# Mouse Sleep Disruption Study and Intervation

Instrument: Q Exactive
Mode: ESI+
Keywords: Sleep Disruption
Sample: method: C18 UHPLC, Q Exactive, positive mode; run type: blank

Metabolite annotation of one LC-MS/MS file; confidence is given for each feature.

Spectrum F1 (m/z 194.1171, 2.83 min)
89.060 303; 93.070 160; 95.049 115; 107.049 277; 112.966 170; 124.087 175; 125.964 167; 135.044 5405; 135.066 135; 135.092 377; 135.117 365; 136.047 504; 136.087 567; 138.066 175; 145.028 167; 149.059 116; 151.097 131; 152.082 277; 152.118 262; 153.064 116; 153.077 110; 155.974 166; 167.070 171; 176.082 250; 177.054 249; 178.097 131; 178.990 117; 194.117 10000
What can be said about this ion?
Ion formula C11H16NO2+; adduct and structure open. Estimated probability 0.98.
Annotated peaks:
  m/z 194.117 precursor
  m/z 135.117 C10H15+ loss of CHNO2
  m/z 135.044 C8H7O2+ loss of C3H9N
  m/z 107.049 C7H7O+ loss of C4H9NO

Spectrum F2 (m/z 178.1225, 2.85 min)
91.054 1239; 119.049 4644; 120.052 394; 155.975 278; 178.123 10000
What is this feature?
Ion formula C11H16NO+; adduct and structure open. Estimated probability 1.00.
Annotated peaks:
  m/z 178.123 precursor
  m/z 119.049 C8H7O+ loss of C3H9N
  m/z 91.054 C7H7+ loss of C4H9NO

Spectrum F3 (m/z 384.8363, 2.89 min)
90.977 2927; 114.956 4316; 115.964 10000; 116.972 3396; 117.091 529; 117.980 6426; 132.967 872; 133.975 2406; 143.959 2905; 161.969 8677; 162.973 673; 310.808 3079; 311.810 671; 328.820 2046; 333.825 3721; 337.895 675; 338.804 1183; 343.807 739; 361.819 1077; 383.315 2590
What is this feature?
Unknown.

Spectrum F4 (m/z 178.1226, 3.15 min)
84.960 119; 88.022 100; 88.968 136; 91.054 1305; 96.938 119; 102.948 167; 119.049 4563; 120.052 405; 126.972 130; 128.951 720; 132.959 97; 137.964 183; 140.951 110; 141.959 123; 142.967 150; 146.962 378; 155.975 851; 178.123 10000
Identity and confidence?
Ion formula C11H16NO+; adduct and structure open. Estimated probability 1.00.
Annotated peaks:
  m/z 178.123 precursor
  m/z 119.049 C8H7O+ loss of C3H9N
  m/z 91.054 C7H7+ loss of C4H9NO

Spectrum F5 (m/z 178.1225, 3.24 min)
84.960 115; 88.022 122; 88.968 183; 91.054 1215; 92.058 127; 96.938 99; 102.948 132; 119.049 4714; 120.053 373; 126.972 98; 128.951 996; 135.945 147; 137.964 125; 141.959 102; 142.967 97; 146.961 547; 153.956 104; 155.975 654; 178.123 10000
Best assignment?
Ion formula C11H16NO+; adduct and structure open. Estimated probability 1.00.
Annotated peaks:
  m/z 178.123 precursor
  m/z 119.049 C8H7O+ loss of C3H9N
  m/z 91.054 C7H7+ loss of C4H9NO

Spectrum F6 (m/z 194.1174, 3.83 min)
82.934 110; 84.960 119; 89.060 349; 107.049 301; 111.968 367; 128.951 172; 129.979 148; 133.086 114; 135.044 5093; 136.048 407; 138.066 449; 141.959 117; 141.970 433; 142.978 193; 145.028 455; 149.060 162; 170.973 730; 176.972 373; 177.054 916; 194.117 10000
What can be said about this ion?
Ion formula C11H16NO2+; adduct and structure open. Estimated probability 0.99.
Annotated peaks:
  m/z 194.117 precursor
  m/z 135.044 C8H7O2+ loss of C3H9N
  m/z 107.049 C7H7O+ loss of C4H9NO

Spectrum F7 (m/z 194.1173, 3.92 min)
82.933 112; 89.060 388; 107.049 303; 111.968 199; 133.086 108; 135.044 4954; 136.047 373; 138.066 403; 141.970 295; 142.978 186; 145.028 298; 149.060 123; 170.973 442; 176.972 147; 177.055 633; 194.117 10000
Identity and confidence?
Ion formula C11H16NO2+; adduct and structure open. Estimated probability 0.99.
Annotated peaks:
  m/z 194.117 precursor
  m/z 135.044 C8H7O2+ loss of C3H9N
  m/z 107.049 C7H7O+ loss of C4H9NO

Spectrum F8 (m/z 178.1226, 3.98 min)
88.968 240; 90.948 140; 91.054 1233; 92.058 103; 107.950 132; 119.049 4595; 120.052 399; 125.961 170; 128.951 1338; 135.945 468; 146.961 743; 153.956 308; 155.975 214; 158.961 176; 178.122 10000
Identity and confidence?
Ion formula C11H16NO+; adduct and structure open. Estimated probability 1.00.
Annotated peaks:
  m/z 178.122 precursor
  m/z 119.049 C8H7O+ loss of C3H9N
  m/z 91.054 C7H7+ loss of C4H9NO

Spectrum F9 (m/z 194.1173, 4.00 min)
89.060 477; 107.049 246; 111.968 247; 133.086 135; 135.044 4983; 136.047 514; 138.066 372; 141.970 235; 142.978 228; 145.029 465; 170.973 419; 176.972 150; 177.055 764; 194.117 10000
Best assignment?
Ion formula C11H16NO2+; adduct and structure open. Estimated probability 0.99.
Annotated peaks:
  m/z 194.117 precursor
  m/z 135.044 C8H7O2+ loss of C3H9N
  m/z 107.049 C7H7O+ loss of C4H9NO

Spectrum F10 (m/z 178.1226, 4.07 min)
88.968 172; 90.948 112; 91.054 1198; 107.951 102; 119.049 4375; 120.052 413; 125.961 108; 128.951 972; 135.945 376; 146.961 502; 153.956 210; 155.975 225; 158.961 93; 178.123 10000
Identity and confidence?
Ion formula C11H16NO+; adduct and structure open. Estimated probability 1.00.
Annotated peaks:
  m/z 178.123 precursor
  m/z 119.049 C8H7O+ loss of C3H9N
  m/z 91.054 C7H7+ loss of C4H9NO

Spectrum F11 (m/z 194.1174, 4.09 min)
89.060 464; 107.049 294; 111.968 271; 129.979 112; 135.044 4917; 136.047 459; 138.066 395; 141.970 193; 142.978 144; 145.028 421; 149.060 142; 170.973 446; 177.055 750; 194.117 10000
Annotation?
Ion formula C11H16NO2+; adduct and structure open. Estimated probability 0.99.
Annotated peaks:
  m/z 194.117 precursor
  m/z 135.044 C8H7O2+ loss of C3H9N
  m/z 107.049 C7H7O+ loss of C4H9NO

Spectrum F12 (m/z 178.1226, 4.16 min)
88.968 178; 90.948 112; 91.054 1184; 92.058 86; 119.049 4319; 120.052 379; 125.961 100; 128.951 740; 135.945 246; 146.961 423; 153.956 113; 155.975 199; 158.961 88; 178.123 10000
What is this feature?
Ion formula C11H16NO+; adduct and structure open. Estimated probability 1.00.
Annotated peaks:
  m/z 178.123 precursor
  m/z 119.049 C8H7O+ loss of C3H9N
  m/z 91.054 C7H7+ loss of C4H9NO

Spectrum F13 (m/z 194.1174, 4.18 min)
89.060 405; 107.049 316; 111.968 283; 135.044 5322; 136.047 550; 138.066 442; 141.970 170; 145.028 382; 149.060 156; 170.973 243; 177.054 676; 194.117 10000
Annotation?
Ion formula C11H16NO2+; adduct and structure open. Estimated probability 0.99.
Annotated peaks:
  m/z 194.117 precursor
  m/z 135.044 C8H7O2+ loss of C3H9N
  m/z 107.049 C7H7O+ loss of C4H9NO

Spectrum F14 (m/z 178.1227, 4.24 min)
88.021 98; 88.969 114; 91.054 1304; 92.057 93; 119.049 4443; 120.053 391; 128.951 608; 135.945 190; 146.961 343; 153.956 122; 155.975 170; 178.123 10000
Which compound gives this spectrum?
Ion formula C11H16NO+; adduct and structure open. Estimated probability 1.00.
Annotated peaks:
  m/z 178.123 precursor
  m/z 119.049 C8H7O+ loss of C3H9N
  m/z 91.054 C7H7+ loss of C4H9NO

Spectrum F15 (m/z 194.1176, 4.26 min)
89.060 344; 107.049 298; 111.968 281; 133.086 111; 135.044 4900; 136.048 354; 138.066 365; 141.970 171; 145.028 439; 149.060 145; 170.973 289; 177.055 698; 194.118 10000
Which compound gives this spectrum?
Ion formula C11H16NO2+; adduct and structure open. Estimated probability 0.99.
Annotated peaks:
  m/z 194.118 precursor
  m/z 135.044 C8H7O2+ loss of C3H9N
  m/z 107.049 C7H7O+ loss of C4H9NO

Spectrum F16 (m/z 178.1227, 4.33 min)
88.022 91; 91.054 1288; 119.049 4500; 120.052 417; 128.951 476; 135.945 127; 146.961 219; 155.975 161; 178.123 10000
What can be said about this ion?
Ion formula C11H16NO+; adduct and structure open. Estimated probability 1.00.
Annotated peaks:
  m/z 178.123 precursor
  m/z 119.049 C8H7O+ loss of C3H9N
  m/z 91.054 C7H7+ loss of C4H9NO

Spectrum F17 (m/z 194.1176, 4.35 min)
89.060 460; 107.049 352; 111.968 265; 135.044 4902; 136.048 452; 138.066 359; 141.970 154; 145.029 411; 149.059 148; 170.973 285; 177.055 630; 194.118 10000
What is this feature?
Ion formula C11H16NO2+; adduct and structure open. Estimated probability 0.99.
Annotated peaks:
  m/z 194.118 precursor
  m/z 135.044 C8H7O2+ loss of C3H9N
  m/z 107.049 C7H7O+ loss of C4H9NO

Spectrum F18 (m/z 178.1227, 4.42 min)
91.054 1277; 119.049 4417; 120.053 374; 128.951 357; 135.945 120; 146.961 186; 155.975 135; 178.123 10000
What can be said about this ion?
Ion formula C11H16NO+; adduct and structure open. Estimated probability 1.00.
Annotated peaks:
  m/z 178.123 precursor
  m/z 119.049 C8H7O+ loss of C3H9N
  m/z 91.054 C7H7+ loss of C4H9NO
